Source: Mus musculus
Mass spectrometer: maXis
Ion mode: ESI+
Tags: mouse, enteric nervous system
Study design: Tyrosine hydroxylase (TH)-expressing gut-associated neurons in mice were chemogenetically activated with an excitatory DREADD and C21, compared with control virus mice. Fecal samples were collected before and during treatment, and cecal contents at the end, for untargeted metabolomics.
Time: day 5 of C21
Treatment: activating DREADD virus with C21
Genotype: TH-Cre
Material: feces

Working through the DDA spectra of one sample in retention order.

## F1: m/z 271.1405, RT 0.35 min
moz: 70.0665 rel: 227, moz: 110.0697 rel: 153, moz: 114.0663 rel: 603 label: C4H8N3O+, moz: 116.0704 rel: 313 label: C5H10NO2+, moz: 137.0457 rel: 372 label: C5H5N4O+, moz: 152.0555 rel: 264, moz: 153.0603 rel: 348, moz: 158.0820 rel: 184 label: C7H12NO3+, moz: 166.0979 rel: 999 label: C8H12N3O+, moz: 167.1026 rel: 158, moz: 184.1083 rel: 181 label: C8H14N3O2+ (loss of C3H5NO2), moz: 198.0601 rel: 174, moz: 229.1298 rel: 315 label: C9H17N4O3+ (loss of C2H2O), moz: 271.1385 rel: 259 label: C11H19N4O4+ (precursor)
-> Ion C11H19N4O4+, likely [M+H]+ of C11H18N4O4; structure open.
Chance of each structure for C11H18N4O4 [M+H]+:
CC(=O)NC(CCCNc1nc(O)c(C)[nH]1)C(=O)O: 0.50
something else: 0.50

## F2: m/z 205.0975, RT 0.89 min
moz: 115.0545 rel: 151 label: C9H7+ (loss of C2H6N2O2), moz: 117.0576 rel: 78, moz: 118.0657 rel: 999 label: C8H8N+ (loss of C3H5NO2), moz: 119.0692 rel: 52, moz: 130.0652 rel: 151 label: C9H8N+ indolylmethyl (quinolinium), moz: 132.0810 rel: 199 label: C9H10N+ (loss of C2H3NO2), moz: 142.0650 rel: 149 label: C10H8N+ (loss of CH5NO2), moz: 143.0721 rel: 343, moz: 144.0818 rel: 319 label: C10H10N+ (loss of CH3NO2), moz: 146.0594 rel: 762 label: C9H8NO+ (loss of C2H5NO), moz: 147.0629 rel: 60, moz: 159.0913 rel: 138 label: C10H11N2+ tryptophan immonium, moz: 170.0616 rel: 107, moz: 188.0710 rel: 149 label: C11H10NO2+ (loss of NH3)
-> [M+H]+ of Tryptophan (C11H12N2O2); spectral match. NC(Cc1c[nH]c2ccccc12)C(=O)O Isomers are not excluded.

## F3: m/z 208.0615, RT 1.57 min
moz: 84.9604 rel: 50, moz: 89.0392 rel: 32, moz: 96.0453 rel: 48 label: C5H6NO+, moz: 116.0499 rel: 80 label: C8H6N+ (loss of C2H4O4), moz: 132.9298 rel: 31, moz: 134.0596 rel: 143 label: C8H8NO+ (loss of C2H2O3), moz: 140.9595 rel: 64, moz: 144.0445 rel: 456 label: C9H6NO+ (loss of CH2O2 + H2O), moz: 145.0453 rel: 44, moz: 162.0552 rel: 999 label: C9H8NO2+ (loss of CH2O2), moz: 163.0600 rel: 42, moz: 176.9804 rel: 48
-> Ion C10H10NO4+, likely [M+H]+ of C10H9NO4; structure open.
Chance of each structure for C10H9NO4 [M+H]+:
2-(7-hydroxy-2-oxo-1,3-dihydroindol-3-yl)acetic acid, O=C(O)CC1C(=O)Nc2c(O)cccc21: 0.14
2-(6-hydroxy-2-oxo-1,3-dihydroindol-3-yl)acetic acid, O=C(O)CC1C(=O)Nc2cc(O)ccc21: 0.05
2-(5-hydroxy-2-oxo-1,3-dihydroindol-3-yl)acetic acid, O=C(O)CC1C(=O)Nc2ccc(O)cc21 (in silico): 0.03
something else: 0.78

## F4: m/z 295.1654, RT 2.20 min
moz: 83.0497 rel: 68 label: C5H7O+, moz: 95.0632 rel: 38, moz: 101.0598 rel: 93 label: C5H9O2+, moz: 121.0787 rel: 49, moz: 133.0762 rel: 165 label: C8H9N2+, moz: 158.9272 rel: 60, moz: 175.1212 rel: 35, moz: 177.1031 rel: 149 label: C10H13N2O+, moz: 195.1129 rel: 969 label: C10H15N2O2+, moz: 196.1180 rel: 161, moz: 214.9201 rel: 61, moz: 238.0425 rel: 33, moz: 250.9391 rel: 41, moz: 295.1654 rel: 999 label: C15H23N2O4+ (precursor)
-> The ion is C15H23N2O4+.

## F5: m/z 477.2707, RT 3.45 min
moz: 70.0662 rel: 92 label: C4H8N+, moz: 86.0949 rel: 77, moz: 110.0725 rel: 69, moz: 116.0714 rel: 356 label: C5H10NO2+, moz: 120.0806 rel: 268 label: C8H10N+, moz: 136.0775 rel: 94, moz: 142.1226 rel: 69 label: C8H16NO+, moz: 187.1440 rel: 999 label: C9H19N2O2+, moz: 188.1499 rel: 123, moz: 215.1382 rel: 299, moz: 235.1028 rel: 58, moz: 263.1414 rel: 125, moz: 264.1414 rel: 73, moz: 437.2384 rel: 80
-> Ion C24H37N4O6+, likely [M+H]+ of C24H36N4O6; structure open.
Chance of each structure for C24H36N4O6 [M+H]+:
CCC(C)C(NC(=O)C(N)C(C)O)C(=O)NC(Cc1ccccc1)C(=O)N1CCCC1C(=O)O (in silico): 0.13
CC(C)CC(NC(=O)C(N)C(C)O)C(=O)NC(Cc1ccccc1)C(=O)N1CCCC1C(=O)O (in silico): 0.08
something else: 0.79

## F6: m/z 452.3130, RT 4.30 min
moz: 95.0615 rel: 52 label: C5H7N2+, moz: 110.0713 rel: 462 label: C5H8N3+, moz: 111.0756 rel: 41, moz: 112.0872 rel: 31 label: C5H10N3+, moz: 119.0877 rel: 35, moz: 145.1007 rel: 40 label: C11H13+, moz: 156.0760 rel: 384 label: C6H10N3O2+, moz: 201.1645 rel: 33 label: C15H21+, moz: 237.1523 rel: 33, moz: 406.3083 rel: 193 label: C23H40N3O3+ (loss of CH2O2), moz: 407.3106 rel: 70, moz: 408.3201 rel: 54, moz: 409.3195 rel: 28, moz: 452.3118 rel: 999 label: C24H42N3O5+ (precursor)
-> Ion C24H42N3O5+, likely [M+H]+ of C24H41N3O5; structure open.
Chance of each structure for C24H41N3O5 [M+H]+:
O=C(O)CCCCCCCCCCCCCCCCC(=O)NC(Cc1cnc[nH]1)C(=O)O (in silico): 0.12
O=C(CCCCCCCC1OC1CCCCCCCCO)NC(Cc1cnc[nH]1)C(=O)O (in silico): 0.04
something else: 0.84

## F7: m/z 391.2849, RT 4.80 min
moz: 105.0709 rel: 172 label: C8H9+, moz: 133.1019 rel: 203 label: C10H13+, moz: 135.1171 rel: 239 label: C10H15+, moz: 145.1010 rel: 198 label: C11H13+, moz: 147.1174 rel: 352 label: C11H15+, moz: 149.1325 rel: 166 label: C11H17+, moz: 159.1170 rel: 614 label: C12H15+, moz: 161.1330 rel: 375 label: C12H17+, moz: 173.1320 rel: 239 label: C13H17+, moz: 199.1484 rel: 196 label: C15H19+, moz: 213.1638 rel: 180 label: C16H21+, moz: 337.2523 rel: 259 label: C24H33O+ (loss of 3 H2O), moz: 355.2635 rel: 999 label: C24H35O2+ (loss of 2 H2O), moz: 356.2660 rel: 200
-> Ion C24H39O4+, likely [M+H]+ of C24H38O4; structure open.
Chance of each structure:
CC(CCC(=O)O)C1CCC2C3CC(=O)C4CC(O)CCC4(C)C3CCC12C as [M+H]+: 0.16
3beta,7beta-Dihydroxychol-5-en-24-oic Acid, CC(CCC(=O)O)C1CCC2C3C(O)C=C4CC(O)CCC4(C)C3CCC12C as [M+H]+: 0.06
Muricholic acid, CC(CCC(=O)O)C1CCC2C3C(O)C(O)C4CC(O)CCC4(C)C3CCC12C as [M+H-H2O]+: 0.04
12alpha-hydroxy-3-oxo-5beta-cholan-24-oate, CC(CCC(=O)O)C1CCC2C3CCC4CC(=O)CCC4(C)C3CC(O)C12C as [M+H]+: 0.04
something else: 0.70

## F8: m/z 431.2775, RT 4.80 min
moz: 107.0872 rel: 45, moz: 131.0842 rel: 34, moz: 140.0668 rel: 35, moz: 143.0875 rel: 29, moz: 147.1159 rel: 46, moz: 151.0098 rel: 33, moz: 159.1171 rel: 48 label: C12H15+, moz: 161.1329 rel: 57 label: C12H17+, moz: 177.1279 rel: 32 label: C12H17O+, moz: 337.2471 rel: 41, moz: 355.2650 rel: 143 label: C24H35O2+ (loss of H5NaO3), moz: 417.2409 rel: 31, moz: 429.2618 rel: 31, moz: 431.2769 rel: 999 label: C24H40NaO5+ (precursor)
-> The ion is C24H40NaO5+.

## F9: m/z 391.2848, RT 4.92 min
moz: 105.0703 rel: 207 label: C8H9+, moz: 133.1017 rel: 275 label: C10H13+, moz: 135.1166 rel: 218 label: C10H15+, moz: 145.1008 rel: 255 label: C11H13+, moz: 147.1169 rel: 263 label: C11H15+, moz: 159.1173 rel: 745 label: C12H15+, moz: 161.1326 rel: 221 label: C12H17+, moz: 173.1323 rel: 200 label: C13H17+, moz: 199.1485 rel: 169 label: C15H19+, moz: 213.1636 rel: 172 label: C16H21+, moz: 337.2528 rel: 212 label: C24H33O+ (loss of 3 H2O), moz: 355.2634 rel: 999 label: C24H35O2+ (loss of 2 H2O), moz: 356.2663 rel: 279, moz: 373.2733 rel: 241 label: C24H37O3+ (loss of H2O)
-> [M+H-H2O]+ of C24H40O5: cholic acid, CC(CCC(=O)O)C1CCC2C3C(O)CC4CC(O)CCC4(C)C3CC(O)C12C, or an isomer much like it.
Chance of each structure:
3alpha,12alpha-Dihydroxy-5beta-chol-8-en-24-oic Acid, CC(CCC(=O)O)C1CCC2C3=C(CC(O)C21C)C1(C)CCC(O)CC1CC3 as [M+H]+: 0.16
cholic acid, CC(CCC(=O)O)C1CCC2C3C(O)CC4CC(O)CCC4(C)C3CC(O)C12C as [M+H-H2O]+: 0.10
avicholic acid, CC(CCC(=O)O)C1C(O)CC2C3C(O)CC4CC(O)CCC4(C)C3CCC21C as [M+H-H2O]+: 0.03
something else: 0.71

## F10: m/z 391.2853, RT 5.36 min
moz: 105.0696 rel: 246 label: C8H9+, moz: 107.0859 rel: 276 label: C8H11+, moz: 121.1017 rel: 292 label: C9H13+, moz: 133.1011 rel: 236 label: C10H13+, moz: 147.1171 rel: 260 label: C11H15+, moz: 159.1175 rel: 244 label: C12H15+, moz: 161.1321 rel: 284 label: C12H17+, moz: 187.1475 rel: 229 label: C14H19+, moz: 201.1638 rel: 333 label: C15H21+, moz: 215.1798 rel: 999 label: C16H23+, moz: 309.2583 rel: 378 label: C23H33+ (loss of CH6O4), moz: 327.2682 rel: 847 label: C23H35O+ (loss of CH2O2 + H2O), moz: 337.2552 rel: 259, moz: 355.2609 rel: 438
-> C24H38O4, seen as [M+H]+. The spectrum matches 12-Ketolithocholic acid, C1CC2(C)C(CCC3C2CC(=O)C2(C)C(C(C)CCC(=O)O)CCC32)CC1O (MSI level 2).

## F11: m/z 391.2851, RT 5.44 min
moz: 133.1011 rel: 389 label: C10H13+, moz: 135.1162 rel: 258 label: C10H15+, moz: 147.1170 rel: 583 label: C11H15+, moz: 159.1158 rel: 498, moz: 161.1328 rel: 560 label: C12H17+, moz: 199.1485 rel: 408 label: C15H19+, moz: 201.1634 rel: 319 label: C15H21+, moz: 213.1635 rel: 355 label: C16H21+, moz: 215.1795 rel: 607 label: C16H23+, moz: 309.2577 rel: 661 label: C23H33+ (loss of CH6O4), moz: 327.2669 rel: 667, moz: 337.2515 rel: 465, moz: 355.2628 rel: 999 label: C24H35O2+ (loss of 2 H2O), moz: 373.2723 rel: 444
-> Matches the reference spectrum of 12-Ketolithocholic acid. Formula C24H38O4, ion [M+H]+, structure CC(CCC(=O)O)C1CCC2C3CCC4CC(O)CCC4(C)C3CC(=O)C12C.

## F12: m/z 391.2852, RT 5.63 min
moz: 145.1014 rel: 566 label: C11H13+, moz: 147.1167 rel: 136 label: C11H15+, moz: 149.1328 rel: 198 label: C11H17+, moz: 159.1171 rel: 136 label: C12H15+, moz: 199.1482 rel: 224 label: C15H19+, moz: 201.1642 rel: 188 label: C15H21+, moz: 213.1645 rel: 166 label: C16H21+, moz: 215.1795 rel: 181 label: C16H23+, moz: 227.1797 rel: 119 label: C17H23+, moz: 309.2578 rel: 999 label: C23H33+ (loss of CH6O4), moz: 310.2613 rel: 235, moz: 337.2531 rel: 235 label: C24H33O+ (loss of 3 H2O), moz: 355.2632 rel: 527 label: C24H35O2+ (loss of 2 H2O), moz: 356.2667 rel: 125
-> [M+H]+, C24H38O4, CC(CCC(=O)O)C1CCC2C3CCC4CC(O)CCC4(C)C3CC(=O)C12C, 12-Ketolithocholic acid [level 2]

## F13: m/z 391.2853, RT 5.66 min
moz: 145.1015 rel: 644 label: C11H13+, moz: 147.1170 rel: 164 label: C11H15+, moz: 149.1325 rel: 226 label: C11H17+, moz: 159.1172 rel: 155 label: C12H15+, moz: 199.1480 rel: 227 label: C15H19+, moz: 201.1643 rel: 195 label: C15H21+, moz: 213.1636 rel: 184 label: C16H21+, moz: 215.1792 rel: 200 label: C16H23+, moz: 227.1791 rel: 135 label: C17H23+, moz: 309.2575 rel: 999 label: C23H33+ (loss of CH6O4), moz: 310.2603 rel: 194, moz: 337.2521 rel: 219 label: C24H33O+ (loss of 3 H2O), moz: 355.2631 rel: 517 label: C24H35O2+ (loss of 2 H2O), moz: 356.2665 rel: 124
-> [M+H]+, C24H38O4, CC(CCC(=O)O)C1CCC2C3CCC4CC(O)CCC4(C)C3CC(=O)C12C, 12-Ketolithocholic acid [level 2] Stereochemistry is not determined.

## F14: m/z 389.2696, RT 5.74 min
moz: 145.1018 rel: 697 label: C11H13+, moz: 147.1171 rel: 999 label: C11H15+, moz: 159.1171 rel: 262 label: C12H15+, moz: 197.1326 rel: 215 label: C15H17+, moz: 199.1482 rel: 388 label: C15H19+, moz: 213.1639 rel: 466 label: C16H21+, moz: 215.1800 rel: 205 label: C16H23+, moz: 307.2421 rel: 207 label: C23H31+ (loss of CH6O4), moz: 309.2576 rel: 618 label: C23H33+ (loss of CH4O4), moz: 325.2523 rel: 835 label: C23H33O+ (loss of CH2O2 + H2O), moz: 326.2553 rel: 239, moz: 335.2365 rel: 237 label: C24H31O+ (loss of 3 H2O), moz: 353.2480 rel: 299 label: C24H33O2+ (loss of 2 H2O), moz: 355.2623 rel: 276
-> The ion is C24H37O4+.

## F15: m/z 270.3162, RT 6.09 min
moz: 102.1282 rel: 13 label: C6H16N+, moz: 160.9249 rel: 8, moz: 184.2084 rel: 19, moz: 186.2219 rel: 329 label: C12H28N+ (loss of C6H12), moz: 187.2247 rel: 49, moz: 188.9186 rel: 12, moz: 270.3157 rel: 999 label: C18H40N+ (precursor)
-> The ion is C18H40N+.

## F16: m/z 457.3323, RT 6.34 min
moz: 119.0861 rel: 261 label: C9H11+, moz: 133.1012 rel: 315 label: C10H13+, moz: 135.1168 rel: 228 label: C10H15+, moz: 149.0967 rel: 999 label: C10H13O+, moz: 161.1328 rel: 241 label: C12H17+, moz: 173.1348 rel: 242, moz: 175.1472 rel: 270, moz: 185.1321 rel: 360 label: C14H17+, moz: 187.1479 rel: 251 label: C14H19+, moz: 189.1640 rel: 240 label: C14H21+, moz: 193.1608 rel: 240, moz: 199.1489 rel: 190 label: C15H19+, moz: 231.1386 rel: 187, moz: 233.1525 rel: 208
-> Level 3: related to the [M+H]+ ion of Betulonic acid, C=C(C)C1CCC2(C(=O)O)CCC3(C)C(CCC4C5(C)CCC(=O)C(C)(C)C5CCC43C)C12, with +O -CH2 (+1.9793 Da). Ion C29H45O4+, neutral C29H44O4. The link is tentative.

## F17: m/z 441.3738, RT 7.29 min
moz: 95.0861 rel: 858 label: C7H11+, moz: 109.1014 rel: 646 label: C8H13+, moz: 121.1013 rel: 704 label: C9H13+, moz: 133.1006 rel: 602 label: C10H13+, moz: 135.1172 rel: 752 label: C10H15+, moz: 147.1172 rel: 594 label: C11H15+, moz: 149.1326 rel: 662 label: C11H17+, moz: 161.1325 rel: 837 label: C12H17+, moz: 163.1479 rel: 999 label: C12H19+, moz: 175.1481 rel: 655 label: C13H19+, moz: 203.1795 rel: 811 label: C15H23+, moz: 215.1788 rel: 598 label: C16H23+, moz: 229.1956 rel: 774 label: C17H25+, moz: 423.3625 rel: 584 label: C30H47O+ (loss of H2O)
-> [M+H]+ of Soyaspongenol C (C30H48O2); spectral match. CC1(C)C=CC2(C)CCC3(C)C(=CCC4C5(C)CCC(O)C(C)(CO)C5CCC43C)C2C1

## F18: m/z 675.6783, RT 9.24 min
moz: 95.0848 rel: 50 label: C7H11+, moz: 111.1184 rel: 59, moz: 137.1326 rel: 73 label: C10H17+, moz: 156.1394 rel: 86 label: C9H18NO+, moz: 163.1489 rel: 52 label: C12H19+, moz: 216.9196 rel: 53, moz: 303.3060 rel: 186 label: C22H39+, moz: 321.3151 rel: 134 label: C22H41O+, moz: 328.8214 rel: 50, moz: 338.3416 rel: 999 label: C22H44NO+, moz: 339.3425 rel: 209, moz: 342.7726 rel: 62
-> The ion is C44H87N2O2+.

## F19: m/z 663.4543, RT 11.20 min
moz: 158.9663 rel: 80, moz: 383.1393 rel: 72, moz: 384.1516 rel: 52, moz: 439.2051 rel: 253 label: C26H32O4P+, moz: 495.2662 rel: 999 label: C30H40O4P+, moz: 496.2705 rel: 225, moz: 497.2692 rel: 51, moz: 551.3282 rel: 558 label: C34H48O4P+, moz: 552.3310 rel: 206, moz: 607.3935 rel: 297 label: C38H56O4P+ (loss of C4H8), moz: 608.3961 rel: 127, moz: 609.3938 rel: 40, moz: 661.4799 rel: 46, moz: 663.4537 rel: 141 label: C42H64O4P+ (precursor)
-> Level 2: Tris(2,4-di-tert-butylphenyl)phosphate | C42H63O4P | [M+H]+ | c1cc(OP(=O)(Oc2ccc(C(C)(C)C)cc2C(C)(C)C)Oc2ccc(C(C)(C)C)cc2C(C)(C)C)c(C(C)(C)C)cc1C(C)(C)C
